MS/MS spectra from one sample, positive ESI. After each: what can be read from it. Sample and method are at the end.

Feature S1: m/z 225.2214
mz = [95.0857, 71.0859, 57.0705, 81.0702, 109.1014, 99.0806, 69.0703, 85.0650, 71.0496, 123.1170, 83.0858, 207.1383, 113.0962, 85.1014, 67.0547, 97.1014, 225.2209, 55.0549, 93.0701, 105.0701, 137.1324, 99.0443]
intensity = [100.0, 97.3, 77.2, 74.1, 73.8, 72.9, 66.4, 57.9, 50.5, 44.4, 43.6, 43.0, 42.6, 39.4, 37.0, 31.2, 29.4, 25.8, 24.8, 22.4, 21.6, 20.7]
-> Ion formula C15H29O+; adduct and structure open. RT 5.2 min.
Peak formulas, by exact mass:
  55.0549: C4H7+ loss of C11H22O
  57.0705: C4H9+ loss of C11H20O
  67.0547: C5H7+ loss of C10H22O
  69.0703: C5H9+ loss of C10H20O
  71.0496: C4H7O+ loss of C11H22
  71.0859: C5H11+ loss of C10H18O
  81.0702: C6H9+ loss of C9H20O
  83.0858: C6H11+ loss of C9H18O
  85.0650: C5H9O+ loss of C10H20
  85.1014: C6H13+ loss of C9H16O
  93.0701: C7H9+ loss of C8H20O
  95.0857: C7H11+ loss of C8H18O
  97.1014: C7H13+ loss of C8H16O
  99.0806: C6H11O+ loss of C9H18
  109.1014: C8H13+ loss of C7H16O
  113.0962: C7H13O+ loss of C8H16
  123.1170: C9H15+ loss of C6H14O
  137.1324: C10H17+ loss of C5H12O
  225.2209: C15H29O+ precursor

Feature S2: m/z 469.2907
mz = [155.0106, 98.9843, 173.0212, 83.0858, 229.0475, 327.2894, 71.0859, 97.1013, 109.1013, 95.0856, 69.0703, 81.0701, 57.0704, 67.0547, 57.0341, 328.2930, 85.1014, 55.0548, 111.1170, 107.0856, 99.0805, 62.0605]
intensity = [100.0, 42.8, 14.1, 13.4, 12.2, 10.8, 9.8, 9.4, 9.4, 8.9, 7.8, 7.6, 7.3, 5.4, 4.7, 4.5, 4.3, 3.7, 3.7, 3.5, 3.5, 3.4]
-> Lipid LPG O-16:1 (C22H45O8P, [M+H]+); chains and positions are not fixed. RT 5.2 min.
Peak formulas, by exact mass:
  57.0341: C3H5O+
  57.0704: C4H9+
  67.0547: C5H7+
  69.0703: C5H9+
  71.0859: C5H11+
  81.0701: C6H9+
  83.0858: C6H11+
  85.1014: C6H13+
  95.0856: C7H11+
  97.1013: C7H13+
  98.9843: H4O4P+
  109.1013: C8H13+
  155.0106: C3H8O5P+
  173.0212: C3H10O6P+
  229.0475: C6H14O7P+
  327.2894: C20H39O3+ loss of C2H7O5P

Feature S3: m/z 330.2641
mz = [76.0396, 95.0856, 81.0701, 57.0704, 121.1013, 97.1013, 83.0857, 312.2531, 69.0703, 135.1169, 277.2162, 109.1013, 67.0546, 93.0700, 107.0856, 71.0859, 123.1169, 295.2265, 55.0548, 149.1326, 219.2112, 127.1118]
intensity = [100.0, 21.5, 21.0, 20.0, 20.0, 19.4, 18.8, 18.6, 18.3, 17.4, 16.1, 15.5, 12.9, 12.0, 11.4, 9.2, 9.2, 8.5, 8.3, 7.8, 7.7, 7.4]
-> Ion formula C18H36NO4+; adduct and structure open. Likely class: Carboxylic acids and derivatives. RT 5.2 min.
Peak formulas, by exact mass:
  55.0548: C4H7+
  57.0704: C4H9+
  67.0546: C5H7+
  69.0703: C5H9+
  71.0859: C5H11+
  76.0396: C2H6NO2+
  81.0701: C6H9+
  83.0857: C6H11+
  93.0700: C7H9+
  95.0856: C7H11+
  97.1013: C7H13+
  107.0856: C8H11+
  109.1013: C8H13+
  123.1169: C9H15+
  127.1118: C8H15O+
  135.1169: C10H15+ loss of C8H21NO4
  149.1326: C11H17+ loss of C7H19NO4
  219.2112: C16H27+ loss of C2H9NO4
  277.2162: C18H29O2+ loss of 2 H2O + NH3
  295.2265: C18H31O3+ loss of H2O + NH3
  312.2531: C18H34NO3+ loss of H2O

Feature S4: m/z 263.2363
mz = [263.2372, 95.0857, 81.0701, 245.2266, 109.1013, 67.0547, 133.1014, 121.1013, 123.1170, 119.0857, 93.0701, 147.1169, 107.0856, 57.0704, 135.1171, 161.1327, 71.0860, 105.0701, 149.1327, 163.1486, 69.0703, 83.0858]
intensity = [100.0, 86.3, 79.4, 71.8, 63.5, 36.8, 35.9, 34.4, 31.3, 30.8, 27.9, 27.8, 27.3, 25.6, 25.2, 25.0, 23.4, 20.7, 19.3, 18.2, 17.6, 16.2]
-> Ion formula C18H31O+; adduct and structure open. Likely class: Fatty Acyls. RT 5.3 min.
Peak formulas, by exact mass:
  57.0704: C4H9+
  67.0547: C5H7+ loss of C13H24O
  69.0703: C5H9+ loss of C13H22O
  71.0860: C5H11+ loss of C13H20O
  81.0701: C6H9+ loss of C12H22O
  83.0858: C6H11+ loss of C12H20O
  93.0701: C7H9+ loss of C11H22O
  95.0857: C7H11+ loss of C11H20O
  105.0701: C8H9+ loss of C10H22O
  107.0856: C8H11+ loss of C10H20O
  109.1013: C8H13+ loss of C10H18O
  119.0857: C9H11+ loss of C9H20O
  123.1170: C9H15+ loss of C9H16O
  135.1171: C10H15+ loss of C8H16O
  147.1169: C11H15+ loss of C7H16O
  149.1327: C11H17+ loss of C7H14O
  161.1327: C12H17+ loss of C6H14O
  163.1486: C12H19+ loss of C6H12O
  245.2266: C18H29+ loss of H2O
  263.2372: C18H31O+ precursor

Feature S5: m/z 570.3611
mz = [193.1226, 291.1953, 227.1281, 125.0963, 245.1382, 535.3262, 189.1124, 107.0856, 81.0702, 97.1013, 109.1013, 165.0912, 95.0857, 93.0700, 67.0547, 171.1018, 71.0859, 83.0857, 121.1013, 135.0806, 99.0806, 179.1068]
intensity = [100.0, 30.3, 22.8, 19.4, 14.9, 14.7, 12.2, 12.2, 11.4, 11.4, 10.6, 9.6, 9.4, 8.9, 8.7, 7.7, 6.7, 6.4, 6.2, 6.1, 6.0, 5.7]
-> Ion formula C28H53NNaO9+; adduct and structure open. Another ion of the same compound would help confirm this. RT 5.3 min.
Peak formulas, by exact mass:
  67.0547: C5H7+
  71.0859: C5H11+
  81.0702: C6H9+
  83.0857: C6H11+
  93.0700: C7H9+
  95.0857: C7H11+
  97.1013: C7H13+
  99.0806: C6H11O+
  107.0856: C8H11+
  109.1013: C8H13+
  165.0912: C10H13O2+
  171.1018: C9H15O3+
  179.1068: C11H15O2+
  189.1124: C9H17O4+
  193.1226: C12H17O2+
  227.1281: C12H19O4+
  245.1382: C12H21O5+
  291.1953: C18H27O3+

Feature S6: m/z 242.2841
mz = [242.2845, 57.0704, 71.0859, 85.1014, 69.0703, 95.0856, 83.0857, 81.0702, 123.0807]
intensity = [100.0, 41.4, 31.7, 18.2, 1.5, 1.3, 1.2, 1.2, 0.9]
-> Ion formula C16H36N+; adduct and structure open. Likely class: Organonitrogen compounds. RT 5.3 min.
Peak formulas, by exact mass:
  57.0704: C4H9+ loss of C12H27N
  71.0859: C5H11+ loss of C11H25N
  85.1014: C6H13+ loss of C10H23N
  242.2845: C16H36N+ precursor

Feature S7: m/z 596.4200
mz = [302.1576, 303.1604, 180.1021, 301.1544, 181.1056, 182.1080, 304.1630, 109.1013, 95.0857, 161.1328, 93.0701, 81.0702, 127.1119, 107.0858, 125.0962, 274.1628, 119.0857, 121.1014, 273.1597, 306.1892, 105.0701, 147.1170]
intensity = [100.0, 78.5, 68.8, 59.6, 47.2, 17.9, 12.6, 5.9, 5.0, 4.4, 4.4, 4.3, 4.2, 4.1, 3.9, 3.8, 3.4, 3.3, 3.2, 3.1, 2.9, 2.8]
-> Not annotated. RT 5.3 min.

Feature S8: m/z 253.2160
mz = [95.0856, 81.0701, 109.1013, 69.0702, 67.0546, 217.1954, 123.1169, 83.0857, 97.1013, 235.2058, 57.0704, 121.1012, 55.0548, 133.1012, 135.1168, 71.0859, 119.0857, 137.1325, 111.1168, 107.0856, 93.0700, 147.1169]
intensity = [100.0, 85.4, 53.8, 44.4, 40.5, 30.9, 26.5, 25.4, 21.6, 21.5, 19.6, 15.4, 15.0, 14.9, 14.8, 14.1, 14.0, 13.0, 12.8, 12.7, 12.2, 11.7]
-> Level 3: related to FA 18:1, with -C2H6 (-30.0470 Da). That gives C16H28O2 ([M+H]+). The scaffold is a hypothesis. RT 5.4 min.
Peak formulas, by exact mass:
  55.0548: C4H7+ loss of C12H22O2
  57.0704: C4H9+ loss of C12H20O2
  67.0546: C5H7+ loss of C11H22O2
  69.0702: C5H9+ loss of C11H20O2
  71.0859: C5H11+ loss of C11H18O2
  81.0701: C6H9+ loss of C10H20O2
  83.0857: C6H11+ loss of C10H18O2
  93.0700: C7H9+ loss of C9H20O2
  95.0856: C7H11+ loss of C9H18O2
  97.1013: C7H13+ loss of C9H16O2
  107.0856: C8H11+ loss of C8H18O2
  109.1013: C8H13+ loss of C8H16O2
  111.1168: C8H15+ loss of C8H14O2
  119.0857: C9H11+ loss of C7H18O2
  123.1169: C9H15+ loss of C7H14O2
  135.1168: C10H15+ loss of C6H14O2
  137.1325: C10H17+ loss of C6H12O2
  217.1954: C16H25+ loss of 2 H2O
  235.2058: C16H27O+ loss of H2O

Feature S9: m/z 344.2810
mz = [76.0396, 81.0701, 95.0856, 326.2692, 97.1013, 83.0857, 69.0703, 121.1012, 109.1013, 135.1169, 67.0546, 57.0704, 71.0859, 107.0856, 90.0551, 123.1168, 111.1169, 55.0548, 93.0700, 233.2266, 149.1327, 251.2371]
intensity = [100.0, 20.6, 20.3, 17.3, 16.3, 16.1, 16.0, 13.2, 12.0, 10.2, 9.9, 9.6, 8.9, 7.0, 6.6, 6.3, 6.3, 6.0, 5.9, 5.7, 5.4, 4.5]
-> Ion formula C19H38NO4+; adduct and structure open. Likely class: Carboxylic acids and derivatives. RT 5.4 min.
Peak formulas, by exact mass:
  55.0548: C4H7+
  57.0704: C4H9+
  67.0546: C5H7+
  69.0703: C5H9+
  71.0859: C5H11+
  76.0396: C2H6NO2+
  81.0701: C6H9+
  83.0857: C6H11+
  90.0551: C3H8NO2+
  93.0700: C7H9+
  95.0856: C7H11+
  97.1013: C7H13+
  107.0856: C8H11+
  109.1013: C8H13+
  111.1169: C8H15+
  123.1168: C9H15+
  135.1169: C10H15+
  149.1327: C11H17+ loss of C8H21NO4
  233.2266: C17H29+ loss of C2H9NO4
  251.2371: C17H31O+ loss of C2H7NO3
  326.2692: C19H36NO3+ loss of H2O

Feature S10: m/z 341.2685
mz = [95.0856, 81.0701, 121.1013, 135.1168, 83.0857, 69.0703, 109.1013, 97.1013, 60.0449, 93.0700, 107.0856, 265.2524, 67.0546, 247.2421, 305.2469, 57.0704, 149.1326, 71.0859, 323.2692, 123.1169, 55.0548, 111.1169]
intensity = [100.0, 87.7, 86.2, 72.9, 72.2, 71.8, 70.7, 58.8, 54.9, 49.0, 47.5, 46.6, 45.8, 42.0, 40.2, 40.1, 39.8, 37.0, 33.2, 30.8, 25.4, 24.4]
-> Ion formula C20H37O4+; adduct and structure open. RT 5.4 min.
Peak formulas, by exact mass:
  55.0548: C4H7+
  57.0704: C4H9+
  67.0546: C5H7+
  69.0703: C5H9+
  71.0859: C5H11+
  81.0701: C6H9+
  83.0857: C6H11+
  93.0700: C7H9+
  95.0856: C7H11+
  97.1013: C7H13+
  107.0856: C8H11+
  109.1013: C8H13+
  111.1169: C8H15+
  123.1169: C9H15+
  135.1168: C10H15+
  149.1326: C11H17+ loss of C9H20O4
  247.2421: C18H31+ loss of C2H6O4
  265.2524: C18H33O+ loss of C2H4O3
  305.2469: C20H33O2+ loss of 2 H2O

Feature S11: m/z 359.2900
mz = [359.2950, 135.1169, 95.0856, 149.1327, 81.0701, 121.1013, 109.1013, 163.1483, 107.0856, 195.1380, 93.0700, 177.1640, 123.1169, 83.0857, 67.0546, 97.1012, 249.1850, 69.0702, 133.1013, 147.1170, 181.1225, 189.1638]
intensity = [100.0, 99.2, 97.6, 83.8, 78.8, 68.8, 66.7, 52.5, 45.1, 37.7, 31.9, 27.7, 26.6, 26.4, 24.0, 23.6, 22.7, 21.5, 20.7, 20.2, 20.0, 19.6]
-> Unassigned. RT 5.4 min.

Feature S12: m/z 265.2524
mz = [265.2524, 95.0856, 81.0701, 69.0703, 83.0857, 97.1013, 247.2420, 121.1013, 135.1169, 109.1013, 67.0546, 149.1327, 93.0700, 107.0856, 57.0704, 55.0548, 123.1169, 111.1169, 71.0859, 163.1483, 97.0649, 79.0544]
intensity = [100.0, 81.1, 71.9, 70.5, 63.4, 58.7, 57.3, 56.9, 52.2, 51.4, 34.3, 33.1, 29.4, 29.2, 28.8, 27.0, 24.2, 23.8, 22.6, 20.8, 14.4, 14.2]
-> Ion formula C18H33O+; adduct and structure open. Likely class: Fatty Acyls. RT 5.4 min.
Peak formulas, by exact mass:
  55.0548: C4H7+
  57.0704: C4H9+
  67.0546: C5H7+ loss of C13H26O
  69.0703: C5H9+ loss of C13H24O
  71.0859: C5H11+ loss of C13H22O
  79.0544: C6H7+ loss of C12H26O
  81.0701: C6H9+ loss of C12H24O
  83.0857: C6H11+ loss of C12H22O
  93.0700: C7H9+ loss of C11H24O
  95.0856: C7H11+ loss of C11H22O
  97.0649: C6H9O+ loss of C12H24
  97.1013: C7H13+ loss of C11H20O
  107.0856: C8H11+ loss of C10H22O
  109.1013: C8H13+ loss of C10H20O
  111.1169: C8H15+ loss of C10H18O
  123.1169: C9H15+ loss of C9H18O
  135.1169: C10H15+ loss of C8H18O
  149.1327: C11H17+ loss of C7H16O
  163.1483: C12H19+ loss of C6H14O
  247.2420: C18H31+ loss of H2O
  265.2524: C18H33O+ precursor

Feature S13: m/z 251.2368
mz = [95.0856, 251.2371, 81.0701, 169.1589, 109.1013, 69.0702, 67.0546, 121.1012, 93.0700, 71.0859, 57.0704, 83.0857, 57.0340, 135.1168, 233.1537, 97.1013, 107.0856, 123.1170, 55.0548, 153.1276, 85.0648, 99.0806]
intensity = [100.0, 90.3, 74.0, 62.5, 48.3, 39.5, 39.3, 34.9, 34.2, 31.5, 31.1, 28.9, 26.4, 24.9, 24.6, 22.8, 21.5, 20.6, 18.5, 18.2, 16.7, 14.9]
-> Ion formula C17H31O+; adduct and structure open. Likely class: Organooxygen compounds. RT 5.4 min.
Peak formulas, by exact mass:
  55.0548: C4H7+ loss of C13H24O
  57.0340: C3H5O+ loss of C14H26
  57.0704: C4H9+ loss of C13H22O
  67.0546: C5H7+ loss of C12H24O
  69.0702: C5H9+ loss of C12H22O
  71.0859: C5H11+ loss of C12H20O
  81.0701: C6H9+ loss of C11H22O
  83.0857: C6H11+ loss of C11H20O
  85.0648: C5H9O+ loss of C12H22
  93.0700: C7H9+ loss of C10H22O
  95.0856: C7H11+ loss of C10H20O
  97.1013: C7H13+ loss of C10H18O
  99.0806: C6H11O+ loss of C11H20
  107.0856: C8H11+ loss of C9H20O
  109.1013: C8H13+ loss of C9H18O
  123.1170: C9H15+ loss of C8H16O
  135.1168: C10H15+ loss of C7H16O
  153.1276: C10H17O+ loss of C7H14
  169.1589: C11H21O+ loss of C6H10
  251.2371: C17H31O+ precursor

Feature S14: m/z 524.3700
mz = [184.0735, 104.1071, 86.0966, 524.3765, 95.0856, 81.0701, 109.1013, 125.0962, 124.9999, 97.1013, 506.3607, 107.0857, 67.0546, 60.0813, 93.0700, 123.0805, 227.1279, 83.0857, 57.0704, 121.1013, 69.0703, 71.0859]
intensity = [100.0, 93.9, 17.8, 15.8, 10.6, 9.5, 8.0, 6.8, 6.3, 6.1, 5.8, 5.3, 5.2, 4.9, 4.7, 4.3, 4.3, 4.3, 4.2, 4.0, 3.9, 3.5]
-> lysophosphatidylcholine; LPC 18:0; C26H54NO7P; [M+H]+. RT 5.4 min.
Peak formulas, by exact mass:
  57.0704: C4H9+
  60.0813: C3H10N+
  67.0546: C5H7+
  81.0701: C6H9+
  83.0857: C6H11+
  86.0966: C5H12N+
  93.0700: C7H9+
  95.0856: C7H11+
  97.1013: C7H13+
  104.1071: C5H14NO+
  107.0857: C8H11+
  109.1013: C8H13+
  124.9999: C2H6O4P+
  184.0735: C5H15NO4P+
  227.1279: C12H19O4+
  506.3607: C26H53NO6P+ loss of H2O
  524.3765: C26H55NO7P+ precursor

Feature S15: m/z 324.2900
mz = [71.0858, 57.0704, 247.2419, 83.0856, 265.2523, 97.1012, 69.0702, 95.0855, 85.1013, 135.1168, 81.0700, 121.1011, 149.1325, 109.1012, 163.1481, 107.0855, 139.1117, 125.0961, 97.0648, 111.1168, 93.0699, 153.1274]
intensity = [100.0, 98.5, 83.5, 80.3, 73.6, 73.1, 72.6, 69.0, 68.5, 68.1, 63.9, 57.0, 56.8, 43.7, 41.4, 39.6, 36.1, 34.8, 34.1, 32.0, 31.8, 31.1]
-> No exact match. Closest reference: FA 18:1 amide ([M+H]+ 282.2791), shifted by +42.0106 (+C2H2O). So [M+H]+ of C20H37NO2. Suggests an acetyl group added. The scaffold is a hypothesis. RT 5.4 min.
Peak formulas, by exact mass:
  57.0704: C4H9+
  69.0702: C5H9+
  71.0858: C5H11+
  81.0700: C6H9+
  83.0856: C6H11+
  85.1013: C6H13+
  93.0699: C7H9+
  95.0855: C7H11+
  97.0648: C6H9O+
  97.1012: C7H13+
  107.0855: C8H11+
  109.1012: C8H13+
  111.1168: C8H15+
  135.1168: C10H15+ loss of C10H23NO2
  139.1117: C9H15O+ loss of C11H23NO
  149.1325: C11H17+ loss of C9H21NO2
  153.1274: C10H17O+ loss of C10H21NO
  163.1481: C12H19+ loss of C8H19NO2
  247.2419: C18H31+ loss of C2H7NO2
  265.2523: C18H33O+ loss of C2H5NO

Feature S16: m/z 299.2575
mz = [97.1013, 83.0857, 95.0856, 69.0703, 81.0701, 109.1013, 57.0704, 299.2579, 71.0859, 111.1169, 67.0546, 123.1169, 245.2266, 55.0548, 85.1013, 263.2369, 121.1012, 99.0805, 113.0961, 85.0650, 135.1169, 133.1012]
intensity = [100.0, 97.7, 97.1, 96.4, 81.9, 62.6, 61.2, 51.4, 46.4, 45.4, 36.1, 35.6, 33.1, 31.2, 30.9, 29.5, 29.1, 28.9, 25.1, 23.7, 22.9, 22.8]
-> Ion formula C18H35O3+; adduct and structure open. RT 5.4 min.
Peak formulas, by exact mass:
  55.0548: C4H7+
  57.0704: C4H9+
  67.0546: C5H7+
  69.0703: C5H9+
  71.0859: C5H11+
  81.0701: C6H9+
  83.0857: C6H11+
  85.0650: C5H9O+
  85.1013: C6H13+
  95.0856: C7H11+
  97.1013: C7H13+
  99.0805: C6H11O+
  109.1013: C8H13+ loss of C10H22O3
  111.1169: C8H15+ loss of C10H20O3
  113.0961: C7H13O+ loss of C11H22O2
  123.1169: C9H15+ loss of C9H20O3
  135.1169: C10H15+ loss of C8H20O3
  245.2266: C18H29+ loss of 3 H2O
  263.2369: C18H31O+ loss of 2 H2O
  299.2579: C18H35O3+ precursor

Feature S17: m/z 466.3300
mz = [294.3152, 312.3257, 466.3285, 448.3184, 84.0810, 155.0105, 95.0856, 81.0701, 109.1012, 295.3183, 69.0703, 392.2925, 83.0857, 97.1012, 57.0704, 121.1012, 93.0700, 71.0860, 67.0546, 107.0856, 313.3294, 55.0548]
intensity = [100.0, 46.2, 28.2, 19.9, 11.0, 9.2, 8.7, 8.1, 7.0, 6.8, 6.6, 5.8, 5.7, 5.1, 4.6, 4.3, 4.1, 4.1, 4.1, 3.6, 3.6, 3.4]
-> C23H49NO6P+; most likely C23H48NO6P as [M+H]+. No structure assigned. Likely class: Glycerophospholipids. RT 5.4 min.
Peak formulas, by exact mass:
  57.0704: C4H9+
  67.0546: C5H7+
  69.0703: C5H9+
  71.0860: C5H11+
  81.0701: C6H9+
  83.0857: C6H11+
  84.0810: C5H10N+
  93.0700: C7H9+
  95.0856: C7H11+
  97.1012: C7H13+
  109.1012: C8H13+
  155.0105: C3H8O5P+
  294.3152: C20H40N+ loss of C3H9O6P
  312.3257: C20H42NO+ loss of C3H7O5P
  392.2925: C20H43NO4P+ loss of C3H6O2
  448.3184: C23H47NO5P+ loss of H2O
  466.3285: C23H49NO6P+ precursor

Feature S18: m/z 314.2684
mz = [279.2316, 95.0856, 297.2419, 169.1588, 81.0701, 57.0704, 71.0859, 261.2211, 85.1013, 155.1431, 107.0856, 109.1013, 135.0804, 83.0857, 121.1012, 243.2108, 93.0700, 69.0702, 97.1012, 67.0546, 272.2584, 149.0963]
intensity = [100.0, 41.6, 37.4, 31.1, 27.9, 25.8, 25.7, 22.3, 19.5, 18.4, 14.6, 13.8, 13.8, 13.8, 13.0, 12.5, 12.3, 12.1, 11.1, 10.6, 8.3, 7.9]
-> Ion formula C18H36NO3+; adduct and structure open. RT 5.4 min.
Peak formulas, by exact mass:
  57.0704: C4H9+
  67.0546: C5H7+
  69.0702: C5H9+
  71.0859: C5H11+
  81.0701: C6H9+
  83.0857: C6H11+
  85.1013: C6H13+
  93.0700: C7H9+
  95.0856: C7H11+
  97.1012: C7H13+
  107.0856: C8H11+
  109.1013: C8H13+
  155.1431: C10H19O+ loss of C8H17NO2
  169.1588: C11H21O+ loss of C7H15NO2
  243.2108: C18H27+ loss of H9NO3
  261.2211: C18H29O+ loss of 2 H2O + NH3
  272.2584: C16H34NO2+ loss of C2H2O
  279.2316: C18H31O2+ loss of H2O + NH3
  297.2419: C18H33O3+ loss of NH3

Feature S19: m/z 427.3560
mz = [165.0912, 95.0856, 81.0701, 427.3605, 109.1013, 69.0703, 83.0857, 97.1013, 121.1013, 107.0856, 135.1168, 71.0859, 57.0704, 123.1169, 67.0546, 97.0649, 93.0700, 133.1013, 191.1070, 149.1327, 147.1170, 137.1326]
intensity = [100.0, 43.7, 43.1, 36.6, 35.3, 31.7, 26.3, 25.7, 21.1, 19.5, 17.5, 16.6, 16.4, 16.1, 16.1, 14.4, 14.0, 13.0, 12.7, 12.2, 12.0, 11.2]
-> Ion formula probably C29H47O2+. RT 5.5 min.
Peak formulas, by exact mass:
  57.0704: C4H9+
  67.0546: C5H7+
  69.0703: C5H9+
  71.0859: C5H11+
  81.0701: C6H9+
  83.0857: C6H11+
  93.0700: C7H9+
  95.0856: C7H11+
  97.0649: C6H9O+
  97.1013: C7H13+
  107.0856: C8H11+
  109.1013: C8H13+
  123.1169: C9H15+
  135.1168: C10H15+
  137.1326: C10H17+
  147.1170: C11H15+
  149.1327: C11H17+
  165.0912: C10H13O2+
  191.1070: C12H15O2+
  427.3605: C29H47O2+ precursor

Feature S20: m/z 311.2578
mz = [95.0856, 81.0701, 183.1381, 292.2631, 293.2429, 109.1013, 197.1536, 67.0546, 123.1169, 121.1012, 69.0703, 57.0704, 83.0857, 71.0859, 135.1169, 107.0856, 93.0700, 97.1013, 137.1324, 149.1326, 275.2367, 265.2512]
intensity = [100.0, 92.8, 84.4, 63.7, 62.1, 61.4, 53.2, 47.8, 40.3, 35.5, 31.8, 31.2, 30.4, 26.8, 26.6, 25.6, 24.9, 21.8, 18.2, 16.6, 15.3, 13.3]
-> Ion formula C19H35O3+; adduct and structure open. Likely class: Fatty Acyls. RT 5.5 min.
Peak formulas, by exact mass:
  57.0704: C4H9+
  67.0546: C5H7+
  69.0703: C5H9+
  71.0859: C5H11+
  81.0701: C6H9+
  83.0857: C6H11+
  93.0700: C7H9+
  95.0856: C7H11+
  97.1013: C7H13+
  107.0856: C8H11+
  109.1013: C8H13+
  123.1169: C9H15+ loss of C10H20O3
  135.1169: C10H15+ loss of C9H20O3
  137.1324: C10H17+ loss of C9H18O3
  149.1326: C11H17+ loss of C8H18O3
  183.1381: C11H19O2+ loss of C8H16O
  197.1536: C12H21O2+ loss of C7H14O
  275.2367: C19H31O+ loss of 2 H2O

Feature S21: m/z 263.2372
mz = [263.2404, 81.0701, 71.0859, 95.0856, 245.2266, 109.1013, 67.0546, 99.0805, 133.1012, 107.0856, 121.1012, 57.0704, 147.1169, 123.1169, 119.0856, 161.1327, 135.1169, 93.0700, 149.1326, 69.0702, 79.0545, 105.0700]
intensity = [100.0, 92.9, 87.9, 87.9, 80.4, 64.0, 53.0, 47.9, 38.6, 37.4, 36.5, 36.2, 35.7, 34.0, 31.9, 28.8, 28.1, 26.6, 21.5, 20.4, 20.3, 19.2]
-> No confident match or formula. RT 5.5 min.

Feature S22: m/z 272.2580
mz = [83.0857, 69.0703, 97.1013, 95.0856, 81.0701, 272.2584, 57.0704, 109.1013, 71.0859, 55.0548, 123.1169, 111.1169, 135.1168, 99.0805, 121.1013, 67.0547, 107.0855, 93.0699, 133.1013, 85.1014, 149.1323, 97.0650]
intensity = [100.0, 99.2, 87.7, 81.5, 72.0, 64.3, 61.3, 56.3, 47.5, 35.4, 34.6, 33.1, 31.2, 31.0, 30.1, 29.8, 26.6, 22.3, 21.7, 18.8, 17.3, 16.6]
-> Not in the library, but it fragments like FA 16:1 offset by +17.0265 = +H3N. Ion formula C16H34NO2+. Suggests ammonia added, most simply the ammonium adduct of the same compound. Treat the relationship as a lead only. RT 5.5 min.
Peak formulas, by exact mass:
  55.0548: C4H7+
  57.0704: C4H9+
  67.0547: C5H7+
  69.0703: C5H9+
  71.0859: C5H11+
  81.0701: C6H9+ loss of C10H25NO2
  83.0857: C6H11+ loss of C10H23NO2
  85.1014: C6H13+ loss of C10H21NO2
  93.0699: C7H9+ loss of C9H25NO2
  95.0856: C7H11+ loss of C9H23NO2
  97.0650: C6H9O+ loss of C10H25NO
  97.1013: C7H13+ loss of C9H21NO2
  99.0805: C6H11O+ loss of C10H23NO
  107.0855: C8H11+ loss of C8H23NO2
  109.1013: C8H13+ loss of C8H21NO2
  111.1169: C8H15+ loss of C8H19NO2
  123.1169: C9H15+ loss of C7H19NO2
  135.1168: C10H15+ loss of C6H19NO2
  149.1323: C11H17+ loss of C5H17NO2
  272.2584: C16H34NO2+ precursor

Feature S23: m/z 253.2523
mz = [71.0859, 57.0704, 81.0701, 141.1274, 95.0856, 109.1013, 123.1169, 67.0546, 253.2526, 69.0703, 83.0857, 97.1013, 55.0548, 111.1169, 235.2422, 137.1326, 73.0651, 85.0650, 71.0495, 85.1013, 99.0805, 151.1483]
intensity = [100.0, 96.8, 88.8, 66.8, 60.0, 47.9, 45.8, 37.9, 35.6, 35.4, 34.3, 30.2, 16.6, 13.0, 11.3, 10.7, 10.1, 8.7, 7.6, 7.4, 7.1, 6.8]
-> Ion formula C17H33O+; adduct and structure open. Likely class: Fatty Acyls. RT 5.5 min.
Peak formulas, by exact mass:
  55.0548: C4H7+ loss of C13H26O
  57.0704: C4H9+ loss of C13H24O
  67.0546: C5H7+ loss of C12H26O
  69.0703: C5H9+ loss of C12H24O
  71.0495: C4H7O+ loss of C13H26
  71.0859: C5H11+ loss of C12H22O
  73.0651: C4H9O+ loss of C13H24
  81.0701: C6H9+ loss of C11H24O
  83.0857: C6H11+ loss of C11H22O
  85.0650: C5H9O+ loss of C12H24
  85.1013: C6H13+ loss of C11H20O
  95.0856: C7H11+ loss of C10H22O
  97.1013: C7H13+ loss of C10H20O
  99.0805: C6H11O+ loss of C11H22
  109.1013: C8H13+ loss of C9H20O
  111.1169: C8H15+ loss of C9H18O
  123.1169: C9H15+ loss of C8H18O
  137.1326: C10H17+ loss of C7H16O
  141.1274: C9H17O+ loss of C8H16
  151.1483: C11H19+ loss of C6H14O
  235.2422: C17H31+ loss of H2O
  253.2526: C17H33O+ precursor

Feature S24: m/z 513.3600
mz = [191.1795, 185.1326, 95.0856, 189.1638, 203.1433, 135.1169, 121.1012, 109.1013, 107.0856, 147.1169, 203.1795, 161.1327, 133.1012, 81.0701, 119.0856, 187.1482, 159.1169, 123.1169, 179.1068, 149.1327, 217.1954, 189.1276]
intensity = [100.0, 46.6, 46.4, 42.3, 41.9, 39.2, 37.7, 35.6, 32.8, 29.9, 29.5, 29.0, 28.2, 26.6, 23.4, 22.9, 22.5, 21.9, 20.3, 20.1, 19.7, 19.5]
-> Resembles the [M+H-H2O]+ spectrum of 3-O-acetyl-11-hydroxy-beta-boswellic acid (CC(=O)OC1CCC2(C)C(CCC3(C)C2C(O)C=C2C4C(C)C(C)CCC4(C)CCC23C)C1(C)C(=O)O, m/z 497.3625); the precursor differs by +O. Ion formula C32H49O5+. The formula is firmer than the structure. RT 5.5 min.
Peak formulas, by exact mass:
  81.0701: C6H9+
  95.0856: C7H11+
  107.0856: C8H11+
  109.1013: C8H13+
  119.0856: C9H11+
  123.1169: C9H15+
  135.1169: C10H15+
  147.1169: C11H15+
  149.1327: C11H17+
  159.1169: C12H15+
  161.1327: C12H17+
  185.1326: C14H17+
  187.1482: C14H19+
  189.1276: C13H17O+
  189.1638: C14H21+
  191.1795: C14H23+
  203.1433: C14H19O+
  203.1795: C15H23+
  217.1954: C16H25+

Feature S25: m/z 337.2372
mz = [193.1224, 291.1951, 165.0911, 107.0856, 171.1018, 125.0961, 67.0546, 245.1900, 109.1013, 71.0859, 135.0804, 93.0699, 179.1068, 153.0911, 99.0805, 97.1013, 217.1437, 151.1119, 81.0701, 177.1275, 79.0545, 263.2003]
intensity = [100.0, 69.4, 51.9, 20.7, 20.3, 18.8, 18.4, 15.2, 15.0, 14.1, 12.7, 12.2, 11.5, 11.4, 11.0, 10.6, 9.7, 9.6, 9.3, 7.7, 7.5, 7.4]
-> Ion formula C20H33O4+; adduct and structure open. Likely class: Fatty Acyls. RT 5.5 min.
Peak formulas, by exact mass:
  67.0546: C5H7+
  71.0859: C5H11+
  79.0545: C6H7+
  81.0701: C6H9+
  93.0699: C7H9+
  97.1013: C7H13+
  99.0805: C6H11O+
  107.0856: C8H11+
  109.1013: C8H13+
  151.1119: C10H15O+ loss of C10H18O3
  153.0911: C9H13O2+ loss of C11H20O2
  165.0911: C10H13O2+ loss of C10H20O2
  171.1018: C9H15O3+ loss of C11H18O
  177.1275: C12H17O+ loss of C8H16O3
  179.1068: C11H15O2+ loss of C9H18O2
  193.1224: C12H17O2+ loss of C8H16O2
  217.1437: C11H21O4+ loss of C9H12
  245.1900: C17H25O+ loss of C3H8O3
  263.2003: C17H27O2+ loss of C3H6O2
  291.1951: C18H27O3+ loss of C2H6O

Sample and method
Organism or sample type: Homo sapiens
Acquired on: Q Exactive
Sample: material: feces; extract: ethanol-water (9:1); method: C18 positive ESI, Q Exactive; clinical group: healthy
Title: Amerindians UrbanizationGradient
MassIVE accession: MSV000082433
